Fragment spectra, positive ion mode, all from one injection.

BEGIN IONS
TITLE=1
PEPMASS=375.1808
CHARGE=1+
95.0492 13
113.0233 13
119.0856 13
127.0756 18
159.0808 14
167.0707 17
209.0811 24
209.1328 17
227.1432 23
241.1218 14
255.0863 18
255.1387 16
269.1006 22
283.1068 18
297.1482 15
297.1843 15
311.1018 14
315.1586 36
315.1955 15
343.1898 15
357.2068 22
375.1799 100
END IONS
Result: Composition C21H27O6+; not identified further. RT = 9.7 min.
Fragment ions: 375.1799 = C21H27O6+ (precursor) | 315.1586 = C19H23O4+ | 297.1843 = C20H25O2+ | 297.1482 = C19H21O3+ | 255.1387 = C17H19O2+ | 255.0863 = C12H15O6+ | 241.1218 = C16H17O2+ | 227.1432 = C16H19O+ | 209.1328 = C16H17+ | 209.0811 = C11H13O4+ | 167.0707 = C9H11O3+ | 159.0808 = C11H11O+ | 127.0756 = C7H11O2+ | 119.0856 = C9H11+ | 113.0233 = C5H5O3+ | 95.0492 = C6H7O+

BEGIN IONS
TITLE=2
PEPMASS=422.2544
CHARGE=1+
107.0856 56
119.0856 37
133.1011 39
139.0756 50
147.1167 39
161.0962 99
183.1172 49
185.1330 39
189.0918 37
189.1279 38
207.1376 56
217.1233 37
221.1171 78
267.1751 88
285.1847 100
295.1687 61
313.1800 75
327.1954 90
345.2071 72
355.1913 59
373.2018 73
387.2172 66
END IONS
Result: Ion C23H36NO6+, likely [M+NH4]+ of C23H32O6; structure open. RT = 9.5 min.
Fragment ions: 387.2172 = C23H31O5+ | 373.2018 = C22H29O5+ | 355.1913 = C22H27O4+ | 345.2071 = C21H29O4+ | 327.1954 = C21H27O3+ | 313.1800 = C20H25O3+ | 295.1687 = C20H23O2+ | 285.1847 = C19H25O2+ | 221.1171 = C13H17O3+ | 217.1233 = C14H17O2+ | 207.1376 = C13H19O2+ | 189.1279 = C13H17O+ | 189.0918 = C12H13O2+ | 185.1330 = C14H17+ | 183.1172 = C14H15+ | 161.0962 = C11H13O+ | 147.1167 = C11H15+ | 139.0756 = C8H11O2+ | 133.1011 = C10H13+ | 119.0856 = C9H11+ | 107.0856 = C8H11+

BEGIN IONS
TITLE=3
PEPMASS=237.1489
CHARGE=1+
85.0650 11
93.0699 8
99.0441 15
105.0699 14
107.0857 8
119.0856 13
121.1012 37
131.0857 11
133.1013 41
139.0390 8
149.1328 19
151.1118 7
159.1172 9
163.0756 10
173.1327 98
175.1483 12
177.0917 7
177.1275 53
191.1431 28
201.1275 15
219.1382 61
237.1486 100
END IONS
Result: Ion C14H21O3+, likely [M+H]+ of C14H20O3; structure open. RT = 9.5 min.
Fragment ions: 237.1486 = C14H21O3+ (precursor) | 219.1382 = C14H19O2+ | 201.1275 = C14H17O+ | 191.1431 = C13H19O+ | 177.1275 = C12H17O+ | 177.0917 = C11H13O2+ | 175.1483 = C13H19+ | 173.1327 = C13H17+ | 163.0756 = C10H11O2+ | 159.1172 = C12H15+ | 151.1118 = C10H15O+ | 149.1328 = C11H17+ | 139.0390 = C7H7O3+ | 133.1013 = C10H13+ | 131.0857 = C10H11+ | 121.1012 = C9H13+ | 119.0856 = C9H11+ | 107.0857 = C8H11+ | 105.0699 = C8H9+ | 99.0441 = C5H7O2+ | 93.0699 = C7H9+ | 85.0650 = C5H9O+

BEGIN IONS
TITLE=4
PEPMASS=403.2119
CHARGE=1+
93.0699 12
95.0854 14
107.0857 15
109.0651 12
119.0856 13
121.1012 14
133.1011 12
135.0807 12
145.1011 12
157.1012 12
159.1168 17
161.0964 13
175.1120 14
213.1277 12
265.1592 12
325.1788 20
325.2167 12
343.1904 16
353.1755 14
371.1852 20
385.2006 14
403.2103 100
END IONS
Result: Composition C23H31O6+; not identified further. RT = 9.7 min.
Fragment ions: 403.2103 = C23H31O6+ (precursor) | 385.2006 = C23H29O5+ | 371.1852 = C22H27O5+ | 353.1755 = C22H25O4+ | 343.1904 = C21H27O4+ | 325.2167 = C22H29O2+ | 325.1788 = C21H25O3+ | 265.1592 = C19H21O+ | 213.1277 = C15H17O+ | 175.1120 = C12H15O+ | 161.0964 = C11H13O+ | 159.1168 = C12H15+ | 157.1012 = C12H13+ | 145.1011 = C11H13+ | 135.0807 = C9H11O+ | 133.1011 = C10H13+ | 121.1012 = C9H13+ | 119.0856 = C9H11+ | 109.0651 = C7H9O+ | 107.0857 = C8H11+ | 95.0854 = C7H11+ | 93.0699 = C7H9+

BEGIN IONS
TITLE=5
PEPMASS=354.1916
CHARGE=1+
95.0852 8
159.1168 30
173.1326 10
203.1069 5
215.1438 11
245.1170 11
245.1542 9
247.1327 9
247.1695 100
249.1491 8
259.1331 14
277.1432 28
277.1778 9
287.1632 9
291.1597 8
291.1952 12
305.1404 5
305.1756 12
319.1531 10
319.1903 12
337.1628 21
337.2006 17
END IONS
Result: Ion C18H28NO6+, likely [M+NH4]+ of C18H24O6; structure open. RT = 9.4 min.
Fragment ions: 319.1531 = C18H23O5+ | 291.1597 = C17H23O4+ | 277.1432 = C16H21O4+ | 259.1331 = C16H19O3+ | 249.1491 = C15H21O3+ | 247.1695 = C16H23O2+ | 247.1327 = C15H19O3+ | 245.1542 = C16H21O2+ | 245.1170 = C15H17O3+ | 215.1438 = C15H19O+ | 203.1069 = C13H15O2+ | 173.1326 = C13H17+ | 159.1168 = C12H15+ | 95.0852 = C7H11+

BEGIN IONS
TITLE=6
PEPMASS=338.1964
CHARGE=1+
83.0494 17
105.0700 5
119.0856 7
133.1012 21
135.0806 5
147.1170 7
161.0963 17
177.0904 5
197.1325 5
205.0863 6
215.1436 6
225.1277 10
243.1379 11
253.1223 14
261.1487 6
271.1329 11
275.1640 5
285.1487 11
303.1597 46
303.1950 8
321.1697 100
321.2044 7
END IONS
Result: Ion C18H28NO5+, likely [M+NH4]+ of C18H24O5; structure open. RT = 9.6 min.
Fragment ions: 321.1697 = C18H25O5+ | 303.1597 = C18H23O4+ | 285.1487 = C18H21O3+ | 275.1640 = C17H23O3+ | 271.1329 = C17H19O3+ | 261.1487 = C16H21O3+ | 253.1223 = C17H17O2+ | 243.1379 = C16H19O2+ | 225.1277 = C16H17O+ | 215.1436 = C15H19O+ | 205.0863 = C12H13O3+ | 197.1325 = C15H17+ | 177.0904 = C11H13O2+ | 161.0963 = C11H13O+ | 147.1170 = C11H15+ | 135.0806 = C9H11O+ | 133.1012 = C10H13+ | 119.0856 = C9H11+ | 105.0700 = C8H9+ | 83.0494 = C5H7O+

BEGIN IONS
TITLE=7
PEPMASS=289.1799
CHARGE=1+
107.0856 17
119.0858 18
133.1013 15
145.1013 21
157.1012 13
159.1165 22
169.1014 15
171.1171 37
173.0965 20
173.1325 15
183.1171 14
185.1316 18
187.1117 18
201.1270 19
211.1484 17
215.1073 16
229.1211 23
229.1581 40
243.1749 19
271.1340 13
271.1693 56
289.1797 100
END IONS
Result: Composition C18H25O3+; not identified further. RT = 9.4 min.
Fragment ions: 289.1797 = C18H25O3+ (precursor) | 271.1693 = C18H23O2+ | 243.1749 = C17H23O+ | 229.1581 = C16H21O+ | 215.1073 = C14H15O2+ | 211.1484 = C16H19+ | 201.1270 = C14H17O+ | 187.1117 = C13H15O+ | 185.1316 = C14H17+ | 183.1171 = C14H15+ | 173.1325 = C13H17+ | 173.0965 = C12H13O+ | 171.1171 = C13H15+ | 169.1014 = C13H13+ | 159.1165 = C12H15+ | 157.1012 = C12H13+ | 145.1013 = C11H13+ | 133.1013 = C10H13+ | 119.0858 = C9H11+ | 107.0856 = C8H11+

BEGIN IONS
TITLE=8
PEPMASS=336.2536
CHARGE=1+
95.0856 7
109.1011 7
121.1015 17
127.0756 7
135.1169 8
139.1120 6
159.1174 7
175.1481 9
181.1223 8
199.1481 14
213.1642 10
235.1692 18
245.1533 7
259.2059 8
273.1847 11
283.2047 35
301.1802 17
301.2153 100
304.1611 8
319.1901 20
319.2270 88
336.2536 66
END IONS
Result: Ion C20H34NO3+, likely [M+NH4]+ of C20H30O3; structure open. RT = 9.7 min.
Fragment ions: 336.2536 = C20H34NO3+ (precursor) | 319.2270 = C20H31O3+ | 301.2153 = C20H29O2+ | 283.2047 = C20H27O+ | 273.1847 = C18H25O2+ | 259.2059 = C18H27O+ | 235.1692 = C15H23O2+ | 181.1223 = C11H17O2+ | 175.1481 = C13H19+ | 159.1174 = C12H15+ | 139.1120 = C9H15O+ | 135.1169 = C10H15+ | 127.0756 = C7H11O2+ | 121.1015 = C9H13+ | 109.1011 = C8H13+ | 95.0856 = C7H11+

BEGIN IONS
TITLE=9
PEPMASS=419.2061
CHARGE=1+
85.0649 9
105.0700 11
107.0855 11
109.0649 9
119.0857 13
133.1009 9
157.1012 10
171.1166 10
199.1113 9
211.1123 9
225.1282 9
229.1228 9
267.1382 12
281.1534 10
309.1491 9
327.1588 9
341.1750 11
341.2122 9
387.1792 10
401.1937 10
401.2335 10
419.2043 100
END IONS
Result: Composition C23H31O7+; not identified further. RT = 9.5 min.
Fragment ions: 419.2043 = C23H31O7+ (precursor) | 387.1792 = C22H27O6+ | 341.2122 = C22H29O3+ | 341.1750 = C21H25O4+ | 327.1588 = C20H23O4+ | 309.1491 = C20H21O3+ | 281.1534 = C19H21O2+ | 267.1382 = C18H19O2+ | 229.1228 = C15H17O2+ | 225.1282 = C16H17O+ | 211.1123 = C15H15O+ | 199.1113 = C14H15O+ | 171.1166 = C13H15+ | 157.1012 = C12H13+ | 133.1009 = C10H13+ | 119.0857 = C9H11+ | 109.0649 = C7H9O+ | 107.0855 = C8H11+ | 105.0700 = C8H9+ | 85.0649 = C5H9O+

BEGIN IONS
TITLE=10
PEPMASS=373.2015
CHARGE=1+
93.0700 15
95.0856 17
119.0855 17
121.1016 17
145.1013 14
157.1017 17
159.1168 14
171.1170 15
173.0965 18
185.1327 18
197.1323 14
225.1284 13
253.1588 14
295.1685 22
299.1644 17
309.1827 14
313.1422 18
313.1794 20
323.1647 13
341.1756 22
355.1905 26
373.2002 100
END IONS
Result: Composition C22H29O5+; not identified further. RT = 9.6 min.
Fragment ions: 373.2002 = C22H29O5+ (precursor) | 355.1905 = C22H27O4+ | 341.1756 = C21H25O4+ | 323.1647 = C21H23O3+ | 313.1794 = C20H25O3+ | 313.1422 = C19H21O4+ | 299.1644 = C19H23O3+ | 295.1685 = C20H23O2+ | 253.1588 = C18H21O+ | 225.1284 = C16H17O+ | 197.1323 = C15H17+ | 185.1327 = C14H17+ | 173.0965 = C12H13O+ | 171.1170 = C13H15+ | 159.1168 = C12H15+ | 157.1017 = C12H13+ | 145.1013 = C11H13+ | 121.1016 = C9H13+ | 119.0855 = C9H11+ | 95.0856 = C7H11+ | 93.0700 = C7H9+

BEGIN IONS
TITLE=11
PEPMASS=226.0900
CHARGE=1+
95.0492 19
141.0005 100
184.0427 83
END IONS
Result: Ion C11H16NO2S+, likely [M+H]+ of C11H15NO2S; structure open. Likely class: Benzene and substituted derivatives. RT = 9.7 min.
Chance of each structure for C11H15NO2S [M+H]+: N-pent-4-en-2-ylbenzenesulfonamide, C=CCC(C)NS(=O)(=O)c1ccccc1 (16%) | other (84%)
Fragment ions: 184.0427 = C8H10NO2S+ | 141.0005 = C6H5O2S+ | 95.0492 = C6H7O+

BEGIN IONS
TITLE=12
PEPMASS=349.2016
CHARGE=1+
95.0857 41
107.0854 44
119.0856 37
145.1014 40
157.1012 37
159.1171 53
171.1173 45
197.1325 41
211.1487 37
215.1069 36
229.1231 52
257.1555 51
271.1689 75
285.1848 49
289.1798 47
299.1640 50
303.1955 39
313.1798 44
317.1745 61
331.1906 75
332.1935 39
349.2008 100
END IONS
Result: Composition C20H29O5+; not identified further. RT = 9.4 min.
Fragment ions: 349.2008 = C20H29O5+ (precursor) | 331.1906 = C20H27O4+ | 317.1745 = C19H25O4+ | 313.1798 = C20H25O3+ | 303.1955 = C19H27O3+ | 299.1640 = C19H23O3+ | 289.1798 = C18H25O3+ | 285.1848 = C19H25O2+ | 271.1689 = C18H23O2+ | 229.1231 = C15H17O2+ | 215.1069 = C14H15O2+ | 211.1487 = C16H19+ | 197.1325 = C15H17+ | 171.1173 = C13H15+ | 159.1171 = C12H15+ | 157.1012 = C12H13+ | 145.1014 = C11H13+ | 119.0856 = C9H11+ | 107.0854 = C8H11+ | 95.0857 = C7H11+

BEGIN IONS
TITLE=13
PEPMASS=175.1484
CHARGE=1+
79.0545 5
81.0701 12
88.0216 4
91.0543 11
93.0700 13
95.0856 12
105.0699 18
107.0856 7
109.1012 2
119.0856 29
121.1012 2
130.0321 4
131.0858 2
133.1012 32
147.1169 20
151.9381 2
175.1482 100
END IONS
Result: Composition C13H19+; not identified further. Possibly formed in the source. RT = 9.3 min.
Fragment ions: 175.1482 = C13H19+ (precursor) | 147.1169 = C11H15+ | 133.1012 = C10H13+ | 131.0858 = C10H11+ | 121.1012 = C9H13+ | 119.0856 = C9H11+ | 109.1012 = C8H13+ | 107.0856 = C8H11+ | 105.0699 = C8H9+ | 95.0856 = C7H11+ | 93.0700 = C7H9+ | 91.0543 = C7H7+ | 81.0701 = C6H9+ | 79.0545 = C6H7+

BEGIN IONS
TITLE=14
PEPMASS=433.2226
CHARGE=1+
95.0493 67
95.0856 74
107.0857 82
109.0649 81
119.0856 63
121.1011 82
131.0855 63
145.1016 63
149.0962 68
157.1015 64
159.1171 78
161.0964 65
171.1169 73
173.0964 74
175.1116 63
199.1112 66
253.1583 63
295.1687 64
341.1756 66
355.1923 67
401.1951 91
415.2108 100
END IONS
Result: Ion C24H33O7+, likely [M+H]+ of C24H32O7; structure open. RT = 9.4 min.
Fragment ions: 415.2108 = C24H31O6+ | 401.1951 = C23H29O6+ | 355.1923 = C22H27O4+ | 341.1756 = C21H25O4+ | 295.1687 = C20H23O2+ | 253.1583 = C18H21O+ | 199.1112 = C14H15O+ | 175.1116 = C12H15O+ | 173.0964 = C12H13O+ | 171.1169 = C13H15+ | 161.0964 = C11H13O+ | 159.1171 = C12H15+ | 157.1015 = C12H13+ | 149.0962 = C10H13O+ | 145.1016 = C11H13+ | 131.0855 = C10H11+ | 121.1011 = C9H13+ | 119.0856 = C9H11+ | 109.0649 = C7H9O+ | 107.0857 = C8H11+ | 95.0856 = C7H11+ | 95.0493 = C6H7O+

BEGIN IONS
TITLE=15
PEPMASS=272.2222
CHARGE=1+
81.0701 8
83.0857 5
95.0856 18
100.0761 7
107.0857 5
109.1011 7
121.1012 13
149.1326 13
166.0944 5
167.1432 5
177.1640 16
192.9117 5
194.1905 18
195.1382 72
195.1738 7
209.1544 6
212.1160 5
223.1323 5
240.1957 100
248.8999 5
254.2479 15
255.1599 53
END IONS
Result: Composition C15H30NO3+; not identified further. RT = 9.6 min.
Fragment ions: 240.1957 = C14H26NO2+ | 209.1544 = C13H21O2+ | 195.1738 = C13H23O+ | 195.1382 = C12H19O2+ | 194.1905 = C13H24N+ | 177.1640 = C13H21+ | 167.1432 = C11H19O+ | 149.1326 = C11H17+ | 121.1012 = C9H13+ | 109.1011 = C8H13+ | 107.0857 = C8H11+ | 100.0761 = C5H10NO+ | 95.0856 = C7H11+ | 83.0857 = C6H11+ | 81.0701 = C6H9+

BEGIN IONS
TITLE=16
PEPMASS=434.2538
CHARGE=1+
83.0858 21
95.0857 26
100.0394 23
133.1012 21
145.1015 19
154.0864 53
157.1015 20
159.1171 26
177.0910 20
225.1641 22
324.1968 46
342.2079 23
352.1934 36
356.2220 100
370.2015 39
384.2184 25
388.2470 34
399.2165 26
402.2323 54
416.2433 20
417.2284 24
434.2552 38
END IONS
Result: Composition C24H36NO6+; not identified further. RT = 9.4 min.
Fragment ions: 434.2552 = C24H36NO6+ (precursor) | 417.2284 = C24H33O6+ | 416.2433 = C24H34NO5+ | 399.2165 = C24H31O5+ | 388.2470 = C23H34NO4+ | 384.2184 = C23H30NO4+ | 370.2015 = C22H28NO4+ | 356.2220 = C22H30NO3+ | 342.2079 = C21H28NO3+ | 324.1968 = C21H26NO2+ | 225.1641 = C17H21+ | 177.0910 = C11H13O2+ | 159.1171 = C12H15+ | 157.1015 = C12H13+ | 154.0864 = C8H12NO2+ | 145.1015 = C11H13+ | 133.1012 = C10H13+ | 100.0394 = C4H6NO2+ | 95.0857 = C7H11+ | 83.0858 = C6H11+

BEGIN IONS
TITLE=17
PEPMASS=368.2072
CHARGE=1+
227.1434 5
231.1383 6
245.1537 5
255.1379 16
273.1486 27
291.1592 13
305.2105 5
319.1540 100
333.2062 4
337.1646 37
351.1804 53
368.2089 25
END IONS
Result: Ion C19H30NO6+, likely [M+NH4]+ of C19H26O6; structure open. RT = 9.7 min.
Fragment ions: 368.2089 = C19H30NO6+ (precursor) | 351.1804 = C19H27O6+ | 337.1646 = C18H25O6+ | 319.1540 = C18H23O5+ | 291.1592 = C17H23O4+ | 273.1486 = C17H21O3+ | 255.1379 = C17H19O2+ | 245.1537 = C16H21O2+ | 231.1383 = C15H19O2+ | 227.1434 = C16H19O+

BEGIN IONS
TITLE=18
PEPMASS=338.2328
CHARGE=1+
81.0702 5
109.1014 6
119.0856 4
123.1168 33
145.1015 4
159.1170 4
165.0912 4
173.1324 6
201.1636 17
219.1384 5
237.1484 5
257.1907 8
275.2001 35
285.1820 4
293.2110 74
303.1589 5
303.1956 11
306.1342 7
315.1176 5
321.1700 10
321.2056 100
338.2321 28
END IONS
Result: Ion C19H32NO4+, likely [M+NH4]+ of C19H28O4; structure open. RT = 9.3 min.
Fragment ions: 338.2321 = C19H32NO4+ (precursor) | 321.2056 = C19H29O4+ | 303.1956 = C19H27O3+ | 293.2110 = C18H29O3+ | 275.2001 = C18H27O2+ | 257.1907 = C18H25O+ | 237.1484 = C14H21O3+ | 219.1384 = C14H19O2+ | 201.1636 = C15H21+ | 173.1324 = C13H17+ | 165.0912 = C10H13O2+ | 159.1170 = C12H15+ | 145.1015 = C11H13+ | 123.1168 = C9H15+ | 119.0856 = C9H11+ | 109.1014 = C8H13+ | 81.0702 = C6H9+

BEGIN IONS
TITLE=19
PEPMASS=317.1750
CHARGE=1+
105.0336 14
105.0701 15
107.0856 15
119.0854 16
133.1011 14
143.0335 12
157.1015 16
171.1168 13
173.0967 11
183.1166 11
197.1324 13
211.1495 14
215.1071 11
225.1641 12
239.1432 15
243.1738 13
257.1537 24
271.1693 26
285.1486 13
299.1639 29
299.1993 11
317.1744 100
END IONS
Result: Composition C19H25O4+; not identified further. RT = 9.5 min.
Fragment ions: 317.1744 = C19H25O4+ (precursor) | 299.1639 = C19H23O3+ | 285.1486 = C18H21O3+ | 271.1693 = C18H23O2+ | 257.1537 = C17H21O2+ | 243.1738 = C17H23O+ | 239.1432 = C17H19O+ | 225.1641 = C17H21+ | 215.1071 = C14H15O2+ | 197.1324 = C15H17+ | 183.1166 = C14H15+ | 173.0967 = C12H13O+ | 171.1168 = C13H15+ | 157.1015 = C12H13+ | 143.0335 = C6H7O4+ | 133.1011 = C10H13+ | 119.0854 = C9H11+ | 107.0856 = C8H11+ | 105.0701 = C8H9+ | 105.0336 = C7H5O+

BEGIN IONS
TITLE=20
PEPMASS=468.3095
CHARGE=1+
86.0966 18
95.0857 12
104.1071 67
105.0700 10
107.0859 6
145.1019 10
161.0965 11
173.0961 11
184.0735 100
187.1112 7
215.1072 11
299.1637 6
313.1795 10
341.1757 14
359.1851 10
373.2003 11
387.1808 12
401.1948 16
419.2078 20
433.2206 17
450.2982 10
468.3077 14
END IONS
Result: Fragments are those of a lysophosphatidylcholine. Mass fits LPC 14:0, C22H46NO7P, as [M+H]+. RT = 9.7 min.
Fragment ions: 468.3077 = C22H47NO7P+ (precursor) | 450.2982 = C22H45NO6P+ | 215.1072 = C14H15O2+ | 187.1112 = C13H15O+ | 184.0735 = C5H15NO4P+ | 173.0961 = C12H13O+ | 161.0965 = C11H13O+ | 145.1019 = C11H13+ | 107.0859 = C8H11+ | 105.0700 = C8H9+ | 104.1071 = C5H14NO+ | 95.0857 = C7H11+ | 86.0966 = C5H12N+

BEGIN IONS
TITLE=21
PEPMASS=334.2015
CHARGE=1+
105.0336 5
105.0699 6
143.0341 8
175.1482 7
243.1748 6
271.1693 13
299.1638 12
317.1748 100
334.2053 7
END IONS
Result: Ion C19H28NO4+, likely [M+NH4]+ of C19H24O4; structure open. RT = 9.5 min.
Fragment ions: 334.2053 = C19H28NO4+ (precursor) | 317.1748 = C19H25O4+ | 299.1638 = C19H23O3+ | 271.1693 = C18H23O2+ | 243.1748 = C17H23O+ | 175.1482 = C13H19+ | 143.0341 = C6H7O4+ | 105.0699 = C8H9+ | 105.0336 = C7H5O+

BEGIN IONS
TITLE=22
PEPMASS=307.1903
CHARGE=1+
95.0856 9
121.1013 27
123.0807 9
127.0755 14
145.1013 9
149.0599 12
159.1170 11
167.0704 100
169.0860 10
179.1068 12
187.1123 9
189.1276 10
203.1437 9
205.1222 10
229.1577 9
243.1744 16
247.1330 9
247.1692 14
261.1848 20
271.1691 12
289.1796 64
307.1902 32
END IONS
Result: Composition C18H27O4+; not identified further. RT = 9.6 min.
Fragment ions: 307.1902 = C18H27O4+ (precursor) | 289.1796 = C18H25O3+ | 271.1691 = C18H23O2+ | 261.1848 = C17H25O2+ | 247.1692 = C16H23O2+ | 247.1330 = C15H19O3+ | 243.1744 = C17H23O+ | 229.1577 = C16H21O+ | 205.1222 = C13H17O2+ | 203.1437 = C14H19O+ | 189.1276 = C13H17O+ | 187.1123 = C13H15O+ | 179.1068 = C11H15O2+ | 169.0860 = C9H13O3+ | 167.0704 = C9H11O3+ | 159.1170 = C12H15+ | 149.0599 = C9H9O2+ | 145.1013 = C11H13+ | 127.0755 = C7H11O2+ | 123.0807 = C8H11O+ | 121.1013 = C9H13+ | 95.0856 = C7H11+

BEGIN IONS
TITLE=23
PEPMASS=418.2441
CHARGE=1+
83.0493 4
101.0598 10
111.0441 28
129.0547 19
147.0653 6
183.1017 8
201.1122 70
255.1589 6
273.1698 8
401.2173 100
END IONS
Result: Composition C20H36NO8+; not identified further. Likely class: Carboxylic acids and derivatives. RT = 9.7 min.
Fragment ions: 401.2173 = C20H33O8+ | 273.1698 = C14H25O5+ | 255.1589 = C14H23O4+ | 201.1122 = C10H17O4+ | 183.1017 = C10H15O3+ | 147.0653 = C6H11O4+ | 129.0547 = C6H9O3+ | 111.0441 = C6H7O2+ | 101.0598 = C5H9O2+ | 83.0493 = C5H7O+

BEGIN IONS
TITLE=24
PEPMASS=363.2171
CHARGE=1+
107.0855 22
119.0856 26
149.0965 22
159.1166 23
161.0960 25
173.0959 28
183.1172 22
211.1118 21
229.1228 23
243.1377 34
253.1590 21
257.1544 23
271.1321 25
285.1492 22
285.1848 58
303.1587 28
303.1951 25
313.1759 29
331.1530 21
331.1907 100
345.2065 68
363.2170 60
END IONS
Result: Ion C21H31O5+, likely [M+H]+ of C21H30O5; structure open. RT = 9.6 min.
Fragment ions: 363.2170 = C21H31O5+ (precursor) | 345.2065 = C21H29O4+ | 331.1907 = C20H27O4+ | 303.1951 = C19H27O3+ | 303.1587 = C18H23O4+ | 285.1848 = C19H25O2+ | 285.1492 = C18H21O3+ | 257.1544 = C17H21O2+ | 253.1590 = C18H21O+ | 243.1377 = C16H19O2+ | 229.1228 = C15H17O2+ | 183.1172 = C14H15+ | 173.0959 = C12H13O+ | 161.0960 = C11H13O+ | 159.1166 = C12H15+ | 149.0965 = C10H13O+ | 119.0856 = C9H11+ | 107.0855 = C8H11+

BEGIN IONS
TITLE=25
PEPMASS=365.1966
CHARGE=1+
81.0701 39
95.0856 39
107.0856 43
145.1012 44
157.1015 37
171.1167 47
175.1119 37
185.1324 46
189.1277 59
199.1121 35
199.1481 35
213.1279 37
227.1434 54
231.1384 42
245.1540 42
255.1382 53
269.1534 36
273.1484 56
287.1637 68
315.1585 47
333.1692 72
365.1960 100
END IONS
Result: Ion C20H29O6+, likely [M+H]+ of C20H28O6; structure open. RT = 9.5 min.
Fragment ions: 365.1960 = C20H29O6+ (precursor) | 333.1692 = C19H25O5+ | 315.1585 = C19H23O4+ | 287.1637 = C18H23O3+ | 273.1484 = C17H21O3+ | 269.1534 = C18H21O2+ | 255.1382 = C17H19O2+ | 245.1540 = C16H21O2+ | 231.1384 = C15H19O2+ | 227.1434 = C16H19O+ | 213.1279 = C15H17O+ | 199.1481 = C15H19+ | 199.1121 = C14H15O+ | 189.1277 = C13H17O+ | 185.1324 = C14H17+ | 175.1119 = C12H15O+ | 171.1167 = C13H15+ | 157.1015 = C12H13+ | 145.1012 = C11H13+ | 107.0856 = C8H11+ | 95.0856 = C7H11+ | 81.0701 = C6H9+

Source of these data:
Source given for the study: environmental samples
Instrument: Q Exactive
Study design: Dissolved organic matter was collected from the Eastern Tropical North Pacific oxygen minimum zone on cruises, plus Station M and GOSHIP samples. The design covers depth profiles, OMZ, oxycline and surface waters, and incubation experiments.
Extract: solid phase extraction (PPL), methanol
Method: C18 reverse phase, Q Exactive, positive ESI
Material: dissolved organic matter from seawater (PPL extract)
Title: Lab ETNP 2017 and 2018
Tags: DOM, marine metabolomes
Accession: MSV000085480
